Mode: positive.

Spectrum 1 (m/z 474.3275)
{89.060, 1000} "C4H9O2+"
{133.086, 567} "C6H13O3+"
{147.102, 200} "C7H15O3+"
{103.075, 182} "C5H11O2+"
{87.044, 145} "C4H7O2+"
{177.112, 121} "C8H17O4+"
{103.039, 88} "C4H7O3+"
{99.080, 83} "C6H11O+"
{191.128, 71} "C9H19O4+"
{101.060, 66} "C5H9O2+"
{457.301, 41} "C21H45O10+"
{131.070, 41} "C6H11O3+"
{143.107, 37}
{117.055, 36}
{81.070, 34}
{129.091, 26}
{235.154, 22}
{399.259, 21}
What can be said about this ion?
Likely formula C21H44O10 ([M+NH4]+, ion C21H48NO10+). tR 303 s.
Candidates for C21H44O10 [M+NH4]+, with the chance of each: CCOCCOCCOCCOCCOCCOCCOCCOCCOCCOC 0.12; none of these 0.88

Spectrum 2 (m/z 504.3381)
{89.060, 1000} "C4H9O2+"
{133.086, 505} "C6H13O3+"
{99.080, 405} "C6H11O+"
{487.311, 363} "C22H47O11+"
{187.133, 200} "C10H19O3+"
{177.112, 199} "C8H17O4+"
{116.071, 183}
{87.044, 161} "C4H7O2+"
{283.176, 135} "C12H27O7+"
{81.070, 106} "C6H9+"
{143.107, 64} "C8H15O2+"
{107.070, 53} "C4H11O3+"
{117.074, 53}
{205.144, 30}
{239.148, 27}
{405.156, 26}
{221.138, 26}
{99.044, 23}
Which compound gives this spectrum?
Likely formula C22H46O11 ([M+NH4]+, ion C22H50NO11+). tR 303 s.

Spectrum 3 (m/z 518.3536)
{89.060, 1000} "C4H9O2+"
{133.086, 617} "C6H13O3+"
{103.039, 179} "C4H7O3+"
{87.044, 146} "C4H7O2+"
{177.112, 141} "C8H17O4+"
{103.075, 124} "C5H11O2+"
{147.102, 112} "C7H15O3+"
{99.080, 75} "C6H11O+"
{191.127, 50} "C9H19O4+"
{131.070, 46} "C6H11O3+"
{101.060, 41} "C5H9O2+"
{501.292, 33}
{81.070, 27}
{143.107, 26}
{117.054, 26}
{175.097, 22}
{129.090, 22}
{221.138, 21}
Best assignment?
Likely formula C23H48O11 ([M+NH4]+, ion C23H52NO11+). Likely class: Organooxygen compounds. tR 312 s.

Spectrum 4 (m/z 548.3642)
{89.060, 1000} "C4H9O2+"
{133.086, 664} "C6H13O3+"
{177.112, 157} "C8H17O4+"
{87.044, 122} "C4H7O2+"
{147.102, 81} "C7H15O3+"
{103.075, 57} "C5H11O2+"
{191.128, 50} "C9H19O4+"
{131.070, 43} "C6H11O3+"
{101.060, 36}
{531.338, 27}
{175.096, 21}
What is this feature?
Likely formula C24H50O12 ([M+NH4]+, ion C24H54NO12+). Likely class: Organooxygen compounds. tR 301 s.
Candidates for C24H50O12 [M+NH4]+, with the chance of each: CCOCCOCCOCCOCCOCCOCCOCCOCCOCCOCCOCCO (in silico) 0.13; none of these 0.87

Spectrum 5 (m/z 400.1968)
{89.060, 1000} "C4H9O2+"
{133.086, 793} "C6H13O3+"
{103.075, 675} "C5H11O2+"
{147.102, 469} "C7H15O3+"
{383.264, 436}
{191.128, 414} "C9H19O4+"
{115.075, 377} "C6H11O2+"
{117.055, 357} "C5H9O3+"
{365.160, 355} "C19H25O7+"
{75.044, 346} "C3H7O2+"
{173.117, 331} "C9H17O3+"
{113.060, 267} "C6H9O2+"
{347.149, 246} "C19H23O6+"
{383.061, 237}
{319.154, 223} "C18H23O5+"
{117.091, 200} "C6H13O2+"
{301.143, 193} "C18H21O4+"
{131.070, 175} "C6H11O3+"
Best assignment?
Likely formula C19H26O8 ([M+NH4]+, ion C19H30NO8+). tR 310 s.

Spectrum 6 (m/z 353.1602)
{335.150, 1000} "C18H23O6+"
{353.159, 975} "precursor"
{289.144, 870} "C17H21O4+"
{317.138, 739} "C18H21O5+"
{229.122, 674} "C15H17O2+"
{271.133, 647} "C17H19O3+"
{307.154, 554} "C17H23O5+"
{243.138, 520} "C16H19O2+"
{159.117, 486} "C12H15+"
{201.127, 454} "C14H17O+"
{247.133, 451} "C15H19O3+"
{145.101, 418} "C11H13+"
{157.101, 413} "C12H13+"
{173.096, 408} "C12H13O+"
{261.148, 397} "C16H21O3+"
{215.107, 396} "C14H15O2+"
{187.112, 381} "C13H15O+"
{257.117, 377} "C16H17O3+"
What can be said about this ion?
Likely formula C18H24O7 ([M+H]+, ion C18H25O7+). tR 311 s.

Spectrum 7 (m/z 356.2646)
{103.075, 1000} "C5H11O2+"
{89.060, 779} "C4H9O2+"
{321.133, 540}
{339.144, 375}
{339.238, 362} "C16H35O7+"
{147.102, 355} "C7H15O3+"
{161.117, 311} "C8H17O3+"
{303.123, 300}
{275.128, 292}
{117.091, 285} "C6H13O2+"
{293.138, 216}
{321.170, 202}
{303.159, 194}
{257.118, 160}
{101.060, 144} "C5H9O2+"
{229.123, 143}
{205.143, 130}
{275.163, 125}
Which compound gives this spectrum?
Likely formula C16H34O7 ([M+NH4]+, ion C16H38NO7+). tR 304 s.

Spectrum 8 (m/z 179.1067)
{179.106, 1000} "precursor"
{133.101, 452} "C10H13+"
{161.096, 252} "C11H13O+"
{107.086, 233} "C8H11+"
{105.070, 131} "C8H9+"
{151.112, 103} "C10H15O+"
{93.070, 99} "C7H9+"
{119.085, 92} "C9H11+"
{109.101, 89} "C8H13+"
{161.060, 76}
{137.096, 74} "C9H13O+"
{133.064, 66} "C9H9O+"
{91.054, 65} "C7H7+"
{121.065, 55} "C8H9O+"
{109.065, 50} "C7H9O+"
{95.049, 47} "C6H7O+"
{151.076, 39} "C9H11O2+"
{81.070, 37} "C6H9+"
Which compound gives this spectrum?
The ion is C11H15O2+. tR 299 s.

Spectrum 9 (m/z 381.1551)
{99.044, 1000} "C5H7O2+"
{363.145, 857} "C19H23O7+"
{317.139, 789} "C18H21O5+"
{381.150, 766}
{271.133, 673} "C17H19O3+"
{345.134, 673} "C19H21O6+"
{299.128, 665} "C18H19O4+"
{257.117, 467} "C16H17O3+"
{229.122, 445} "C15H17O2+"
{303.124, 386} "C17H19O5+"
{173.096, 374} "C12H13O+"
{215.107, 345} "C14H15O2+"
{157.101, 340} "C12H13+"
{335.150, 334}
{299.164, 332}
{289.144, 324} "C17H21O4+"
{243.139, 323} "C16H19O2+"
{185.132, 320} "C14H17+"
Which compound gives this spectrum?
The ion is C19H25O8+. tR 297 s.

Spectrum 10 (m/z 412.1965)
{377.160, 1000} "C20H25O7+"
{395.174, 614}
{359.149, 586} "C20H23O6+"
{331.154, 523} "C19H23O5+"
{313.143, 493} "C19H21O4+"
{349.165, 344} "C19H25O6+"
{377.121, 326}
{285.149, 271} "C18H21O3+"
{341.139, 236} "C20H21O5+"
{349.128, 230} "C18H21O7+"
{331.118, 218} "C18H19O6+"
{395.131, 201}
{299.128, 195} "C18H19O4+"
{303.159, 191} "C18H23O4+"
{267.137, 183} "C18H19O2+"
{271.133, 181} "C17H19O3+"
{257.117, 179}
{317.138, 179} "C18H21O5+"
What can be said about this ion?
Likely formula C20H26O8 ([M+NH4]+, ion C20H30NO8+). tR 312 s.

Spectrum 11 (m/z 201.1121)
{111.044, 1000} "C6H7O2+"
{115.075, 444} "C6H11O2+"
{129.055, 410} "C6H9O3+"
{201.113, 400} "precursor"
{83.049, 204} "C5H7O+"
{143.070, 174} "C7H11O3+"
{97.065, 140} "C6H9O+"
{161.081, 91} "C7H13O4+"
{95.086, 71} "C7H11+"
{169.086, 63} "C9H13O3+"
{141.091, 51} "C8H13O2+"
{123.080, 46} "C8H11O+"
{137.096, 42} "C9H13O+"
{109.065, 38}
{81.070, 37}
{109.101, 30}
{183.102, 30}
{155.107, 26}
Which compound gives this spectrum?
The ion is C10H17O4+. tR 304 s.

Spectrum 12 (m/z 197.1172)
{179.106, 1000} "C11H15O2+"
{197.117, 950} "precursor"
{135.117, 549} "C10H15+"
{107.085, 360} "C8H11+"
{133.101, 357} "C10H13+"
{161.096, 293} "C11H13O+"
{93.070, 101} "C7H9+"
{105.070, 64} "C8H9+"
{151.112, 58} "C10H15O+"
{119.085, 48} "C9H11+"
{137.096, 45} "C9H13O+"
{91.054, 41} "C7H7+"
{121.065, 41} "C8H9O+"
{109.101, 36} "C8H13+"
{95.049, 31} "C6H7O+"
{109.065, 25} "C7H9O+"
{137.060, 24} "C8H9O2+"
What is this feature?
Neutral formula C11H16O3 ([M+H]+); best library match Loliolide, SMILES CC1(C)CC(O)CC2(C)OC(=O)C=C12. tR 298 s.

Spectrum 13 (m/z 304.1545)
{182.118, 1000} "C10H16NO2+ from *C1CC2CCC(C1C(=O)OC)N2C"
{304.154, 665} "precursor"
{82.065, 111} "C5H8N+"
{150.091, 71} "C9H12NO+"
{105.034, 62} "C7H5O+ benzoyl"
{108.081, 33} "C7H10N+"
{119.049, 25} "C8H7O+"
{269.138, 20}
What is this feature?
Level 2: Cocaine | C17H21NO4 | [M+H]+ | COC(=O)C1C(OC(=O)c2ccccc2)CC2CCC1N2C. tR 305 s.

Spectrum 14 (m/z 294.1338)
{87.044, 1000} "C4H7O2+"
{105.055, 384} "C4H9O3+"
{155.070, 347} "C8H11O3+"
{173.081, 341} "C8H13O4+"
{191.091, 235} "C8H15O5+"
{294.134, 102} "precursor"
{276.123, 92} "C15H18NO4+"
{258.113, 55} "C15H16NO3+"
{150.091, 55} "C9H12NO+"
{259.118, 49}
{276.195, 23}
{277.128, 21}
Annotation?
The ion is C15H20NO5+. tR 300 s.

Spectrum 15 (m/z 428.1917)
{393.155, 1000} "C20H25O8+"
{375.144, 647} "C20H23O7+"
{347.149, 572} "C19H23O6+"
{329.138, 500} "C19H21O5+"
{411.165, 451} "C20H27O9+"
{365.160, 335} "C19H25O7+"
{357.133, 323} "C20H21O6+"
{333.133, 293} "C18H21O6+"
{301.143, 275} "C18H21O4+"
{241.123, 265}
{315.123, 251} "C18H19O5+"
{428.192, 233} "precursor"
{133.086, 227} "C6H13O3+"
{287.128, 218} "C17H19O4+"
{351.144, 217} "C18H23O7+"
{103.039, 214} "C4H7O3+"
{283.133, 205} "C18H19O3+"
{347.112, 204} "C18H19O7+"
Which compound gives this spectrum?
The ion is C20H30NO9+. tR 310 s.

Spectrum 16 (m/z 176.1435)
{120.081, 1000} "C8H10N+"
{94.065, 654} "C6H8N+"
{176.143, 413} "precursor"
{83.086, 176} "C6H11+"
Identity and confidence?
The ion is C12H18N+. tR 308 s.

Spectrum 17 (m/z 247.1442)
{202.123, 1000} "C13H16NO+"
{247.145, 738} "precursor"
{230.118, 287} "C14H16NO2+"
{174.092, 137} "C11H12NO+"
{174.128, 113} "C12H16N+"
{212.107, 75} "C14H14NO+"
{159.117, 70} "C12H15+"
{187.111, 67} "C13H15O+"
{201.126, 61}
{147.055, 61} "C8H7N2O+"
{176.107, 57} "C11H14NO+"
{148.025, 54}
{215.118, 48} "C13H15N2O+"
{188.107, 48} "C12H14NO+"
{159.080, 44} "C11H11O+"
{145.101, 43} "C11H13+"
{131.085, 40} "C10H11+"
{200.095, 38}
Identity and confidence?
The ion is C14H19N2O2+. tR 304 s.

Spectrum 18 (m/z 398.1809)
{363.144, 1000} "C19H23O7+"
{381.155, 587} "C19H25O8+"
{345.133, 569} "C19H21O6+"
{317.138, 555} "C18H21O5+"
{335.149, 481} "C18H23O6+"
{299.128, 311} "C18H19O4+"
{271.133, 262} "C17H19O3+"
{345.171, 244}
{289.144, 230} "C17H21O4+"
{363.182, 218}
{327.123, 213} "C19H19O5+"
{398.180, 181} "precursor"
{303.123, 171} "C17H19O5+"
{273.149, 171} "C17H21O3+"
{317.175, 158}
{275.128, 158} "C16H19O4+"
{99.044, 156} "C5H7O2+"
{229.122, 150} "C15H17O2+"
What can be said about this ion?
Likely formula C19H24O8 ([M+NH4]+, ion C19H28NO8+). tR 301 s.

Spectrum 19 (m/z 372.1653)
{337.128, 1000} "C17H21O7+"
{291.123, 601} "C16H19O5+"
{355.139, 592} "C17H23O8+"
{337.165, 573}
{309.133, 555} "C16H21O6+"
{319.118, 545} "C17H19O6+"
{319.154, 502}
{273.149, 368}
{291.159, 351}
{245.117, 339} "C15H17O3+"
{273.112, 337} "C16H17O4+"
{263.128, 291} "C15H19O4+"
{277.107, 280} "C15H17O5+"
{231.102, 257} "C14H15O3+"
{301.144, 239}
{203.107, 211} "C13H15O2+"
{217.122, 197} "C14H17O2+"
{249.112, 188} "C14H17O4+"
What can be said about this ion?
Likely formula C17H22O8 ([M+NH4]+, ion C17H26NO8+). tR 312 s.

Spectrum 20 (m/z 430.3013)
{89.060, 1000} "C4H9O2+"
{133.086, 543} "C6H13O3+"
{147.102, 234} "C7H15O3+"
{103.075, 231} "C5H11O2+"
{191.128, 110} "C9H19O4+"
{177.112, 99} "C8H17O4+"
{87.044, 86} "C4H7O2+"
{413.274, 78} "C19H41O9+"
{395.132, 61}
{101.060, 55} "C5H9O2+"
{377.160, 51}
{395.171, 46}
{349.128, 42}
{377.122, 39}
{205.143, 38}
{161.117, 35}
{216.123, 32}
{331.154, 30}
Which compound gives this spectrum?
Likely formula C19H40O9 ([M+NH4]+, ion C19H44NO9+). Likely class: Organooxygen compounds. tR 299 s.

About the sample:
Source given for the study: environmental samples
Instrument: Q Exactive
Preparation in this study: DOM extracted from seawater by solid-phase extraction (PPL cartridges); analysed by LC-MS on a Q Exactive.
Method: Q Exactive LC-MS
Extract: solid-phase extraction (PPL)
Material: coral reef seawater dissolved organic matter
Setting: coral reef
Data set: DOM - Curacao Coral Reef
Keywords: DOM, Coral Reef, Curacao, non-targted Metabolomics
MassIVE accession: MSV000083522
